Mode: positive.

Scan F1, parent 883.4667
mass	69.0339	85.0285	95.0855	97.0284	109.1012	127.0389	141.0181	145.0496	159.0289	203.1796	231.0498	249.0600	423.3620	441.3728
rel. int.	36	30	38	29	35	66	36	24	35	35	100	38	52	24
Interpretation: Ion formula C45H71O17+; adduct and structure open. It comes off at 4.5 min.
Peak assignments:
m/z 69.0339 C4H5O+
m/z 85.0285 C4H5O2+
m/z 95.0855 C7H11+
m/z 97.0284 C5H5O2+
m/z 109.1012 C8H13+
m/z 127.0389 C6H7O3+
m/z 141.0181 C6H5O4+
m/z 145.0496 C6H9O4+
m/z 159.0289 C6H7O5+
m/z 203.1796 C15H23+
m/z 231.0498 C9H11O7+
m/z 249.0600 C9H13O8+
m/z 423.3620 C30H47O+
m/z 441.3728 C30H49O2+

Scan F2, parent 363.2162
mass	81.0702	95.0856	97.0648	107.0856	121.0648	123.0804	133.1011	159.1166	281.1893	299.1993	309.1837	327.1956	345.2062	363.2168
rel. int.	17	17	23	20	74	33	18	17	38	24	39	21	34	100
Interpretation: Ion formula C21H31O5+; adduct and structure open. It comes off at 3.5 min.
Peak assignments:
m/z 81.0702 C6H9+
m/z 95.0856 C7H11+
m/z 97.0648 C6H9O+
m/z 107.0856 C8H11+
m/z 121.0648 C8H9O+
m/z 123.0804 C8H11O+
m/z 133.1011 C10H13+
m/z 159.1166 C12H15+
m/z 281.1893 C20H25O+ (CH6O4 lost)
m/z 299.1993 C20H27O2+ (CH2O2 + H2O lost)
m/z 309.1837 C21H25O2+ (3 H2O lost)
m/z 327.1956 C21H27O3+ (2 H2O lost)
m/z 345.2062 C21H29O4+ (H2O lost)
m/z 363.2168 C21H31O5+ (precursor)

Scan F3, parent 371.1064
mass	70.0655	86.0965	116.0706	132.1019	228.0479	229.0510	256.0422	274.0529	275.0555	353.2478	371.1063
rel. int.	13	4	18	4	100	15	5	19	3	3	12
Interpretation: Ion formula C19H19N2O4S+; adduct and structure open. It comes off at 3.9 min.
Peak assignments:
m/z 70.0655 C4H8N+
m/z 86.0965 C5H12N+
m/z 116.0706 C5H10NO2+
m/z 228.0479 C13H10NOS+
m/z 256.0422 C14H10NO2S+
m/z 274.0529 C14H12NO3S+ (C5H7NO lost)
m/z 371.1063 C19H19N2O4S+ (precursor)

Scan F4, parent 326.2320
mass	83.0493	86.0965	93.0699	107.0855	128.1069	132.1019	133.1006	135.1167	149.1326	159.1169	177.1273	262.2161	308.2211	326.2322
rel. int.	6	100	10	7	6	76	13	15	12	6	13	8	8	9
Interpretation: C18H32NO4+; most likely C18H31NO4 as [M+H]+. No structure assigned. It comes off at 3.9 min.
Peak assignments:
m/z 83.0493 C5H7O+
m/z 86.0965 C5H12N+
m/z 93.0699 C7H9+
m/z 107.0855 C8H11+
m/z 128.1069 C7H14NO+
m/z 132.1019 C6H14NO2+
m/z 133.1006 C10H13+
m/z 135.1167 C10H15+
m/z 149.1326 C11H17+
m/z 159.1169 C12H15+
m/z 177.1273 C12H17O+
m/z 262.2161 C17H28NO+ (CH2O2 + H2O lost)
m/z 308.2211 C18H30NO3+ (H2O lost)
m/z 326.2322 C18H32NO4+ (precursor)
Structure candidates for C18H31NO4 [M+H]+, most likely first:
N-<9,10-dihydrojasmonoyl>-(S)-isoleucine, CCCCCC1C(=O)CCC1CC(=O)NC(C(=O)O)C(C)CC 21%
none of these 79%

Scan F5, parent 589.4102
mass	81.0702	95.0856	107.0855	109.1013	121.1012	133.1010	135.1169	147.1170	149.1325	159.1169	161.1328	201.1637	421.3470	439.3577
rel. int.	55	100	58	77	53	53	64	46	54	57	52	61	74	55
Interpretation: Ion formula C35H57O7+; adduct and structure open. It comes off at 4.8 min.
Peak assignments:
m/z 81.0702 C6H9+
m/z 95.0856 C7H11+
m/z 107.0855 C8H11+
m/z 109.1013 C8H13+
m/z 121.1012 C9H13+
m/z 133.1010 C10H13+
m/z 135.1169 C10H15+
m/z 147.1170 C11H15+
m/z 149.1325 C11H17+
m/z 159.1169 C12H15+
m/z 161.1328 C12H17+
m/z 201.1637 C15H21+
m/z 421.3470 C30H45O+
m/z 439.3577 C30H47O2+

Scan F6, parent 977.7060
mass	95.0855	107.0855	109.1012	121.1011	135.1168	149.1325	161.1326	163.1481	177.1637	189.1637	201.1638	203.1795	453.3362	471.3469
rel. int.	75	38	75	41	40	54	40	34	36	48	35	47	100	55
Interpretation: Ion formula C60H97O10+; adduct and structure open. It comes off at 4.6 min.
Peak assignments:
m/z 95.0855 C7H11+
m/z 107.0855 C8H11+
m/z 109.1012 C8H13+
m/z 121.1011 C9H13+
m/z 135.1168 C10H15+
m/z 149.1325 C11H17+
m/z 161.1326 C12H17+
m/z 163.1481 C12H19+
m/z 177.1637 C13H21+
m/z 189.1637 C14H21+
m/z 201.1638 C15H21+
m/z 203.1795 C15H23+
m/z 453.3362 C30H45O3+
m/z 471.3469 C30H47O4+

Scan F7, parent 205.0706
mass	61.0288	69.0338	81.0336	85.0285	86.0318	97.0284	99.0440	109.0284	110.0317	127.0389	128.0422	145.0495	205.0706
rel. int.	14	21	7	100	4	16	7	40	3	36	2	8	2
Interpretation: Ion formula C8H13O6+; adduct and structure open. It comes off at 4.4 min.
Peak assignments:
m/z 61.0288 C2H5O2+
m/z 69.0338 C4H5O+
m/z 81.0336 C5H5O+
m/z 85.0285 C4H5O2+
m/z 97.0284 C5H5O2+
m/z 99.0440 C5H7O2+
m/z 109.0284 C6H5O2+ (C2H8O4 lost)
m/z 127.0389 C6H7O3+ (C2H6O3 lost)
m/z 145.0495 C6H9O4+ (C2H4O2 lost)
m/z 205.0706 C8H13O6+ (precursor)

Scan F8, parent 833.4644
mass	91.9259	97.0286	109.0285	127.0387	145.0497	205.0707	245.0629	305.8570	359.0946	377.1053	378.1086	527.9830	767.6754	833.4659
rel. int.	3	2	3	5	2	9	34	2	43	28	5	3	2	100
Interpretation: C43H70NaO14+; most likely C43H70O14 as [M+Na]+. No structure assigned. It comes off at 4.4 min.
Peak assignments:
m/z 97.0286 C5H5O2+
m/z 109.0285 C6H5O2+
m/z 127.0387 C6H7O3+
m/z 145.0497 C6H9O4+
m/z 205.0707 C8H13O6+
m/z 245.0629 C8H14NaO7+
m/z 359.0946 C13H20NaO10+
m/z 377.1053 C13H22NaO11+
m/z 833.4659 C43H70NaO14+ (precursor)

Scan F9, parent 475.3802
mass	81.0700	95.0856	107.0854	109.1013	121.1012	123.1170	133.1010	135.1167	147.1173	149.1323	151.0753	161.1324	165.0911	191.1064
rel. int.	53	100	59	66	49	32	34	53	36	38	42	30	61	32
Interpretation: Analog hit: Uvaol | CC1CCC2(CO)CCC3(C)C(=CCC4C5(C)CCC(O)C(C)(C)C5CCC43C)C2C1C | [M+H]+ | delta +31.9898 | +O2. That gives C30H50O4 ([M+H]+). Reads as two more oxygens. Treat the relationship as a lead only. It comes off at 5.2 min.
Peak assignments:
m/z 81.0700 C6H9+
m/z 95.0856 C7H11+
m/z 107.0854 C8H11+
m/z 109.1013 C8H13+
m/z 121.1012 C9H13+
m/z 123.1170 C9H15+
m/z 133.1010 C10H13+
m/z 135.1167 C10H15+
m/z 147.1173 C11H15+
m/z 149.1323 C11H17+
m/z 151.0753 C9H11O2+
m/z 161.1324 C12H17+
m/z 165.0911 C10H13O2+
m/z 191.1064 C12H15O2+

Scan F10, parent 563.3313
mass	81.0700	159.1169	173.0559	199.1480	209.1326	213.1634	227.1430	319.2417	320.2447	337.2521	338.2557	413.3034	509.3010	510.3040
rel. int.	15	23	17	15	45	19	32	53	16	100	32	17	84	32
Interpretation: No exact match. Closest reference: Asn-aMCA, CC(CCC(=O)NC(CC(N)=O)C(=O)O)C1CCC2C3C(O)C(O)C4CC(O)CCC4(C)C3CCC12C ([M+H-H2O]+ 505.3272), shifted by +58.0055 (+C2H2O2). That gives C30H47N2O8+. Treat the relationship as a lead only. It comes off at 4.0 min.
Peak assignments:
m/z 159.1169 C12H15+
m/z 173.0559 C6H9N2O4+
m/z 199.1480 C15H19+
m/z 209.1326 C16H17+
m/z 213.1634 C16H21+
m/z 227.1430 C16H19O+
m/z 319.2417 C24H31+
m/z 337.2521 C24H33O+
m/z 509.3010 C30H41N2O5+ (3 H2O lost)

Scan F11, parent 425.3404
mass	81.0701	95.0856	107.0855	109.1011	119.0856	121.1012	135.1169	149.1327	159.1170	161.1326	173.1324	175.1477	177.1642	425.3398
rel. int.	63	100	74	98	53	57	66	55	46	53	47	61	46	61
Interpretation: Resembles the [M+H]+ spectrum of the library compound (CC(=CCCC(C)C1CCC2(C)C3=CCC4C(C)(C)C(=O)CCC4(C)C3CCC12C)C(=O)O, m/z 455.3520); the precursor differs by -CH2O. Formula C29H44O2, [M+H]+. Treat the relationship as a lead only. It comes off at 4.6 min.
Peak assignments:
m/z 81.0701 C6H9+
m/z 95.0856 C7H11+
m/z 107.0855 C8H11+
m/z 109.1011 C8H13+
m/z 119.0856 C9H11+
m/z 121.1012 C9H13+
m/z 135.1169 C10H15+
m/z 149.1327 C11H17+
m/z 159.1170 C12H15+
m/z 161.1326 C12H17+
m/z 173.1324 C13H17+
m/z 175.1477 C13H19+
m/z 177.1642 C13H21+
m/z 425.3398 C29H45O2+ (precursor)

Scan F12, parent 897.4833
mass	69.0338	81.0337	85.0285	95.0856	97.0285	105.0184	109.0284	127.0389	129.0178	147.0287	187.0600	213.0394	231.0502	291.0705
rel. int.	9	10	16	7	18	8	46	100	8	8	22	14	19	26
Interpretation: Ion formula C46H73O17+; adduct and structure open. It comes off at 4.5 min.
Peak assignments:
m/z 69.0338 C4H5O+
m/z 81.0337 C5H5O+
m/z 85.0285 C4H5O2+
m/z 95.0856 C7H11+
m/z 97.0285 C5H5O2+
m/z 105.0184 C3H5O4+
m/z 109.0284 C6H5O2+
m/z 127.0389 C6H7O3+
m/z 129.0178 C5H5O4+
m/z 147.0287 C5H7O5+
m/z 187.0600 C8H11O5+
m/z 213.0394 C9H9O6+
m/z 231.0502 C9H11O7+
m/z 291.0705 C11H15O9+

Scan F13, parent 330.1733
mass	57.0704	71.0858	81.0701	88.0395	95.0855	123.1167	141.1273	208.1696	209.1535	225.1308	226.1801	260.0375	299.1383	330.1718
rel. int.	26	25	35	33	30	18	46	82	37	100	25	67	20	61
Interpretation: Ion formula C16H28NO4S+; adduct and structure open. Likely class: Carboxylic acids and derivatives. It comes off at 3.9 min.
Peak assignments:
m/z 57.0704 C4H9+
m/z 71.0858 C5H11+
m/z 81.0701 C6H9+
m/z 88.0395 C3H6NO2+
m/z 95.0855 C7H11+
m/z 123.1167 C9H15+
m/z 141.1273 C9H17O+
m/z 208.1696 C13H22NO+
m/z 209.1535 C13H21O2+
m/z 225.1308 C13H21OS+
m/z 226.1801 C13H24NO2+
m/z 330.1718 C16H28NO4S+ (precursor)

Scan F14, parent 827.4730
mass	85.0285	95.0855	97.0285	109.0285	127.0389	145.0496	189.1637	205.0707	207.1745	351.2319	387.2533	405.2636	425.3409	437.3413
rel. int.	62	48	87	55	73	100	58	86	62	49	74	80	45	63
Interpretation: C43H71O15+; most likely C43H70O15 as [M+H]+. No structure assigned. It comes off at 3.8 min.
Peak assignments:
m/z 85.0285 C4H5O2+
m/z 95.0855 C7H11+
m/z 97.0285 C5H5O2+
m/z 109.0285 C6H5O2+
m/z 127.0389 C6H7O3+
m/z 145.0496 C6H9O4+
m/z 189.1637 C14H21+
m/z 205.0707 C8H13O6+
m/z 207.1745 C14H23O+
m/z 351.2319 C24H31O2+
m/z 387.2533 C24H35O4+
m/z 405.2636 C24H37O5+
m/z 425.3409 C29H45O2+
m/z 437.3413 C30H45O2+

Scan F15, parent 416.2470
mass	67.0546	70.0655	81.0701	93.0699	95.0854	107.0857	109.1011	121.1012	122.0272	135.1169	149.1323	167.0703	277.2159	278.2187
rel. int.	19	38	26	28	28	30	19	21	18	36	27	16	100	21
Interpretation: C21H38NO5S+; most likely C21H37NO5S as [M+H]+. No structure assigned. It comes off at 3.5 min.
Peak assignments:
m/z 67.0546 C5H7+
m/z 70.0655 C4H8N+
m/z 81.0701 C6H9+
m/z 93.0699 C7H9+
m/z 95.0854 C7H11+
m/z 107.0857 C8H11+
m/z 109.1011 C8H13+
m/z 121.1012 C9H13+
m/z 122.0272 C3H8NO2S+
m/z 135.1169 C10H15+
m/z 149.1323 C11H17+
m/z 167.0703 C9H11O3+
m/z 277.2159 C18H29O2+

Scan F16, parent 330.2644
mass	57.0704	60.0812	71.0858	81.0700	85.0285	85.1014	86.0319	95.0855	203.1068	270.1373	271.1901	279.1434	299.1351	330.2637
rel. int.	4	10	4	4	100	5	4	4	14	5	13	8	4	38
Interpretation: CAR 11:0, C18H35NO4, [M+H]+; acylcarnitine by its class-specific fragments. It comes off at 4.2 min.
Peak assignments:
m/z 60.0812 C3H10N+
m/z 71.0858 C5H11+
m/z 85.0285 C4H5O2+
m/z 85.1014 C6H13+
m/z 95.0855 C7H11+
m/z 271.1901 C15H27O4+ (C3H9N lost)
m/z 330.2637 C18H36NO4+ (precursor)

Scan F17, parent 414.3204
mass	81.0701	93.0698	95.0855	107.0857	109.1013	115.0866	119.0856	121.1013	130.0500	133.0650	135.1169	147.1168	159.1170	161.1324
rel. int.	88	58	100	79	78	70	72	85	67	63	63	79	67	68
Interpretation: Ion formula C23H44NO5+; adduct and structure open. It comes off at 5.0 min.
Peak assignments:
m/z 81.0701 C6H9+
m/z 93.0698 C7H9+
m/z 95.0855 C7H11+
m/z 107.0857 C8H11+
m/z 109.1013 C8H13+
m/z 119.0856 C9H11+
m/z 121.1013 C9H13+
m/z 133.0650 C9H9O+
m/z 135.1169 C10H15+
m/z 147.1168 C11H15+
m/z 159.1170 C12H15+
m/z 161.1324 C12H17+

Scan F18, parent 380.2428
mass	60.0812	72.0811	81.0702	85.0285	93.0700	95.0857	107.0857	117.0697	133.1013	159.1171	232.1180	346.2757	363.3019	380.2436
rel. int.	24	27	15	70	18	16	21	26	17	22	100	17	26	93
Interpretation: Fragments are those of a acylcarnitine. Mass fits CAR 14:4;O, C21H33NO5, as [M+H]+. Only the carbons, unsaturation and extra oxygens of the chain are known. It comes off at 3.8 min.
Peak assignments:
m/z 60.0812 C3H10N+
m/z 72.0811 C4H10N+
m/z 81.0702 C6H9+
m/z 85.0285 C4H5O2+
m/z 93.0700 C7H9+
m/z 95.0857 C7H11+
m/z 107.0857 C8H11+
m/z 117.0697 C9H9+
m/z 133.1013 C10H13+
m/z 159.1171 C12H15+
m/z 232.1180 C10H18NO5+
m/z 380.2436 C21H34NO5+ (precursor)

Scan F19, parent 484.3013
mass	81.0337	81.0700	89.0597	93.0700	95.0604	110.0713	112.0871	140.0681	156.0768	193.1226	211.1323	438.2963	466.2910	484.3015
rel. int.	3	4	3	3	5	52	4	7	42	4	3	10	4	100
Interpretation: C24H42N3O7+; most likely C24H41N3O7 as [M+H]+. No structure assigned. It comes off at 3.1 min.
Peak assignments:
m/z 81.0337 C5H5O+
m/z 81.0700 C6H9+
m/z 93.0700 C7H9+
m/z 95.0604 C5H7N2+
m/z 110.0713 C5H8N3+
m/z 112.0871 C5H10N3+
m/z 156.0768 C6H10N3O2+
m/z 193.1226 C12H17O2+
m/z 211.1323 C12H19O3+
m/z 438.2963 C23H40N3O5+ (CH2O2 lost)
m/z 466.2910 C24H40N3O6+ (H2O lost)
m/z 484.3015 C24H42N3O7+ (precursor)
Structure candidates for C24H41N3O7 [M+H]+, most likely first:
CC(CCCCCCCCCC(=O)NC(Cc1cnc[nH]1)C(=O)O)OC1OC(C)C(O)CC1O (in silico) 11%
none of these 89%

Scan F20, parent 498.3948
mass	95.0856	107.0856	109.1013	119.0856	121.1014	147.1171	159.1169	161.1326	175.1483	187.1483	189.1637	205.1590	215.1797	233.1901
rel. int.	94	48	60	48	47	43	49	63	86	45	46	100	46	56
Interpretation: Ion formula C32H52NO3+; adduct and structure open. It comes off at 4.8 min.
Peak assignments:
m/z 95.0856 C7H11+
m/z 107.0856 C8H11+
m/z 109.1013 C8H13+
m/z 119.0856 C9H11+
m/z 121.1014 C9H13+
m/z 147.1171 C11H15+
m/z 159.1169 C12H15+
m/z 161.1326 C12H17+
m/z 175.1483 C13H19+
m/z 187.1483 C14H19+
m/z 189.1637 C14H21+
m/z 205.1590 C14H21O+
m/z 215.1797 C16H23+
m/z 233.1901 C16H25O+

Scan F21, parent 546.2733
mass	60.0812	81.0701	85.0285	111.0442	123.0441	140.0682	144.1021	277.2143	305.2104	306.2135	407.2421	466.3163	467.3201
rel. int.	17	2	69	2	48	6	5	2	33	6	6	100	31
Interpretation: C26H44NO9S+; most likely C26H43NO9S as [M+H]+. No structure assigned. It comes off at 4.1 min.
Peak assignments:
m/z 60.0812 C3H10N+
m/z 85.0285 C4H5O2+
m/z 123.0441 C7H7O2+
m/z 144.1021 C7H14NO2+
m/z 305.2104 C19H29O3+
m/z 407.2421 C23H35O6+
m/z 466.3163 C26H44NO6+ (SO3 lost)
Structure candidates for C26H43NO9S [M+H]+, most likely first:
C[N+](C)(C)CC(CC(=O)[O-])OC(=O)CCCCCCCCCCCCc1cc(O)cc(OS(=O)(=O)O)c1 (in silico) 22%
none of these 78%

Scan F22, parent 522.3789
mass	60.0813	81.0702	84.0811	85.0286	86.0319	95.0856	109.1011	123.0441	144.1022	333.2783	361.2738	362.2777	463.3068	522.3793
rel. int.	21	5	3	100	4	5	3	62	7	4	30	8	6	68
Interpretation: C30H52NO6+; most likely C30H51NO6 as [M+H]+. No structure assigned. It comes off at 4.9 min.
Peak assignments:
m/z 60.0813 C3H10N+
m/z 81.0702 C6H9+
m/z 85.0286 C4H5O2+
m/z 95.0856 C7H11+
m/z 123.0441 C7H7O2+
m/z 144.1022 C7H14NO2+
m/z 361.2738 C23H37O3+
m/z 463.3068 C27H43O6+ (C3H9N lost)
m/z 522.3793 C30H52NO6+ (precursor)
Structure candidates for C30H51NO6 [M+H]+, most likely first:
C[N+](C)(C)CC(CC(=O)[O-])OC(=O)CCCCCCCCCCCCCCCCc1cc(O)cc(O)c1 (in silico) 18%
CC(CCCCCCCCCCCCCCc1cc(O)cc(O)c1)C(=O)OC(CC(=O)[O-])C[N+](C)(C)C (in silico) 3%
none of these 79%

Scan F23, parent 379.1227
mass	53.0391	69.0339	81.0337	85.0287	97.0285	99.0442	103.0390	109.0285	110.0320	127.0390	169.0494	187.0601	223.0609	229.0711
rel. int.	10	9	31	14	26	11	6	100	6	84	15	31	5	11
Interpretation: Ion formula C15H23O11+; adduct and structure open. It comes off at 4.8 min.
Peak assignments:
m/z 53.0391 C4H5+
m/z 69.0339 C4H5O+
m/z 81.0337 C5H5O+
m/z 85.0287 C4H5O2+
m/z 97.0285 C5H5O2+
m/z 99.0442 C5H7O2+
m/z 103.0390 C4H7O3+
m/z 109.0285 C6H5O2+
m/z 127.0390 C6H7O3+
m/z 169.0494 C8H9O4+
m/z 187.0601 C8H11O5+
m/z 229.0711 C10H13O6+

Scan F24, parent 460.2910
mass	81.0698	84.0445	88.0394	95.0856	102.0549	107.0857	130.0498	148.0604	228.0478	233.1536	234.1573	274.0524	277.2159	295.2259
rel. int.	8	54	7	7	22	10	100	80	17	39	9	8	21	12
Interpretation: C23H42NO8+; most likely C23H41NO8 as [M+H]+. No structure assigned. Likely class: Carboxylic acids and derivatives. It comes off at 3.4 min.
Peak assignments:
m/z 81.0698 C6H9+
m/z 84.0445 C4H6NO+
m/z 88.0394 C3H6NO2+
m/z 95.0856 C7H11+
m/z 102.0549 C4H8NO2+
m/z 107.0857 C8H11+
m/z 130.0498 C5H8NO3+
m/z 148.0604 C5H10NO4+
m/z 233.1536 C15H21O2+
m/z 277.2159 C18H29O2+
m/z 295.2259 C18H31O3+

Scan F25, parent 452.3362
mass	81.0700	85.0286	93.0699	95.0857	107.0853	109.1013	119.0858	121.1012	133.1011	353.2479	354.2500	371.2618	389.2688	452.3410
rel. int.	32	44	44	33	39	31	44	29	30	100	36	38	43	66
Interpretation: Level 3: CAR 19:3;O | C26H45NO5 | [M+H]+. It comes off at 4.0 min.
Peak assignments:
m/z 81.0700 C6H9+
m/z 85.0286 C4H5O2+
m/z 93.0699 C7H9+
m/z 95.0857 C7H11+
m/z 107.0853 C8H11+
m/z 109.1013 C8H13+
m/z 119.0858 C9H11+
m/z 121.1012 C9H13+
m/z 133.1011 C10H13+
m/z 353.2479 C24H33O2+ (C2H13NO3 lost)
m/z 389.2688 C24H37O4+ (C2H9NO lost)
m/z 452.3410 C26H46NO5+ (precursor)

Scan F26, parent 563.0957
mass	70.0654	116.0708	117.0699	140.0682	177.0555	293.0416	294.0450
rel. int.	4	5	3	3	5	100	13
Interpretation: Ion formula C30H20NaO10+; adduct and structure open. It comes off at 3.6 min.
Peak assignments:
m/z 177.0555 C10H9O3+
m/z 293.0416 C15H10NaO5+

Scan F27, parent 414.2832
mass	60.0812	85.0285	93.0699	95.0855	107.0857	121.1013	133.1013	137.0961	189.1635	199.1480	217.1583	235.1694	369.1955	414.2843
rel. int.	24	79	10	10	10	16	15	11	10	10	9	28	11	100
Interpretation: CAR 15:2;O2, C22H39NO6, [M+H]+; acylcarnitine by its class-specific fragments. Only the carbons, unsaturation and extra oxygens of the chain are known. It comes off at 3.8 min.
Peak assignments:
m/z 60.0812 C3H10N+
m/z 85.0285 C4H5O2+
m/z 93.0699 C7H9+
m/z 95.0855 C7H11+
m/z 107.0857 C8H11+
m/z 121.1013 C9H13+
m/z 133.1013 C10H13+
m/z 137.0961 C9H13O+
m/z 189.1635 C14H21+
m/z 199.1480 C15H19+
m/z 217.1583 C15H21O+
m/z 235.1694 C15H23O2+
m/z 414.2843 C22H40NO6+ (precursor)

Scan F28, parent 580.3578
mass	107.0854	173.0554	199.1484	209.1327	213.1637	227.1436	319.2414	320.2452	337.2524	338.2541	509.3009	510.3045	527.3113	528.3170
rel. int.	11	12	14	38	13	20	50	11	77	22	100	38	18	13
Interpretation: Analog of Citrulline-CA (CC(CCC(=O)NC(CCCNC(N)=O)C(=O)O)C1CCC2C3C(O)CC4CC(O)CCC4(C)C3CC(O)C12C); mass difference +13.9793, +O -H2. So [M+H]+ of C30H49N3O8. The link is tentative. It comes off at 4.0 min.
Peak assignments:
m/z 173.0554 C6H9N2O4+
m/z 199.1484 C15H19+
m/z 209.1327 C16H17+
m/z 213.1637 C16H21+
m/z 227.1436 C16H19O+
m/z 337.2524 C24H33O+
m/z 509.3009 C30H41N2O5+ (H9NO3 lost)
m/z 527.3113 C30H43N2O6+ (2 H2O + NH3 lost)
m/z 528.3170 C30H44N2O6+•

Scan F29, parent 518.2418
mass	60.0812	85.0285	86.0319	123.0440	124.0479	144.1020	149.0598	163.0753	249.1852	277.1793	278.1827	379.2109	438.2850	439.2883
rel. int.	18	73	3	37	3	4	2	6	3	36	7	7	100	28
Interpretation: C24H40NO9S+; most likely C24H39NO9S as [M+H]+. No structure assigned. Likely class: Fatty Acyls. It comes off at 3.6 min.
Peak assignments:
m/z 60.0812 C3H10N+
m/z 85.0285 C4H5O2+
m/z 123.0440 C7H7O2+
m/z 163.0753 C10H11O2+
m/z 277.1793 C17H25O3+
m/z 379.2109 C21H31O6+
m/z 438.2850 C24H40NO6+ (SO3 lost)
Structure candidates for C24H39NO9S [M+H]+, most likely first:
C[N+](C)(C)CC(CC(=O)[O-])OC(=O)CCCCCCCCCCc1cc(O)cc(OS(=O)(=O)O)c1 (in silico) 16%
none of these 84%

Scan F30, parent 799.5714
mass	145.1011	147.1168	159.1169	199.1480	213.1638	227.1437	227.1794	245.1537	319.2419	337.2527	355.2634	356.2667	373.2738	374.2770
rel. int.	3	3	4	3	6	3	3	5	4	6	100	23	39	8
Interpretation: Ion formula C48H79O9+; adduct and structure open. Another ion of the same compound would help confirm this. It comes off at 4.3 min.
Peak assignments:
m/z 159.1169 C12H15+
m/z 213.1638 C16H21+
m/z 245.1537 C16H21O2+
m/z 319.2419 C24H31+
m/z 337.2527 C24H33O+
m/z 355.2634 C24H35O2+
m/z 373.2738 C24H37O3+

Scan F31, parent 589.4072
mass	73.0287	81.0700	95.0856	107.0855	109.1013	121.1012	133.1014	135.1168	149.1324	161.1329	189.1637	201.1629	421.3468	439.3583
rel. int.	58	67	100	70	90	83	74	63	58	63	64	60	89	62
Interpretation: Ion formula C35H57O7+; adduct and structure open. It comes off at 4.4 min.
Peak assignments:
m/z 73.0287 C3H5O2+
m/z 81.0700 C6H9+
m/z 95.0856 C7H11+
m/z 107.0855 C8H11+
m/z 109.1013 C8H13+
m/z 121.1012 C9H13+
m/z 133.1014 C10H13+
m/z 135.1168 C10H15+
m/z 149.1324 C11H17+
m/z 161.1329 C12H17+
m/z 189.1637 C14H21+
m/z 201.1629 C15H21+
m/z 421.3468 C30H45O+
m/z 439.3583 C30H47O2+

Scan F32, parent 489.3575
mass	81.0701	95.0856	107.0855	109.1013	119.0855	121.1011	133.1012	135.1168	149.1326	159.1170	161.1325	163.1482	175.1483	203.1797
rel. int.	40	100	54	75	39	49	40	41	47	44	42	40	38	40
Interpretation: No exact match. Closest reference: a known compound, CC(=CCCC(C)C1CCC2(C)C3=CCC4C(C)(C)C(=O)CCC4(C)C3CCC12C)C(=O)O ([M+H]+ 455.3520), shifted by +34.0055 (+H2O2). So [M+H]+ of C30H48O5. Reads as two hydroxyls across a double bond. Treat the relationship as a lead only. It comes off at 4.6 min.
Peak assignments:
m/z 81.0701 C6H9+
m/z 95.0856 C7H11+
m/z 107.0855 C8H11+
m/z 109.1013 C8H13+
m/z 119.0855 C9H11+
m/z 121.1011 C9H13+
m/z 133.1012 C10H13+
m/z 135.1168 C10H15+
m/z 149.1326 C11H17+
m/z 159.1170 C12H15+
m/z 161.1325 C12H17+
m/z 163.1482 C12H19+
m/z 175.1483 C13H19+
m/z 203.1797 C15H23+

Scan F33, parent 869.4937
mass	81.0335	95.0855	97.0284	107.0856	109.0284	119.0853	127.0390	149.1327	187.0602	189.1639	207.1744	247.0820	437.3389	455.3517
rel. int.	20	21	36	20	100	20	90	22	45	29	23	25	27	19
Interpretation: Ion formula C45H73O16+; adduct and structure open. It comes off at 4.2 min.
Peak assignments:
m/z 81.0335 C5H5O+
m/z 95.0855 C7H11+
m/z 97.0284 C5H5O2+
m/z 107.0856 C8H11+
m/z 109.0284 C6H5O2+
m/z 119.0853 C9H11+
m/z 127.0390 C6H7O3+
m/z 149.1327 C11H17+
m/z 187.0602 C8H11O5+
m/z 189.1639 C14H21+
m/z 207.1744 C14H23O+
m/z 247.0820 C10H15O7+
m/z 455.3517 C30H47O3+

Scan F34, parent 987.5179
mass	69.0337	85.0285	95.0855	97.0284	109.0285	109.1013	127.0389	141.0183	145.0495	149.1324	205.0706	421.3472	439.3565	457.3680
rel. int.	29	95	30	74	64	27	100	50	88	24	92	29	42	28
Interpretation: Ion formula C49H79O20+; adduct and structure open. Likely class: Prenol lipids. It comes off at 3.4 min.
Peak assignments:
m/z 69.0337 C4H5O+
m/z 85.0285 C4H5O2+
m/z 95.0855 C7H11+
m/z 97.0284 C5H5O2+
m/z 109.0285 C6H5O2+
m/z 109.1013 C8H13+
m/z 127.0389 C6H7O3+
m/z 141.0183 C6H5O4+
m/z 145.0495 C6H9O4+
m/z 149.1324 C11H17+
m/z 205.0706 C8H13O6+
m/z 421.3472 C30H45O+
m/z 439.3565 C30H47O2+
m/z 457.3680 C30H49O3+

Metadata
Species: Mus musculus
Acquired on: Q Exactive
Study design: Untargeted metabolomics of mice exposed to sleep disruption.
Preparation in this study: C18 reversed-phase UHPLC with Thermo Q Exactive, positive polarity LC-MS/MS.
Strain: C57BL/6N
Method: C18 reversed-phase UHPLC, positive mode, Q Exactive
Treatment: sleep disruption (group not specified)
Dataset: ONR MouseStudy
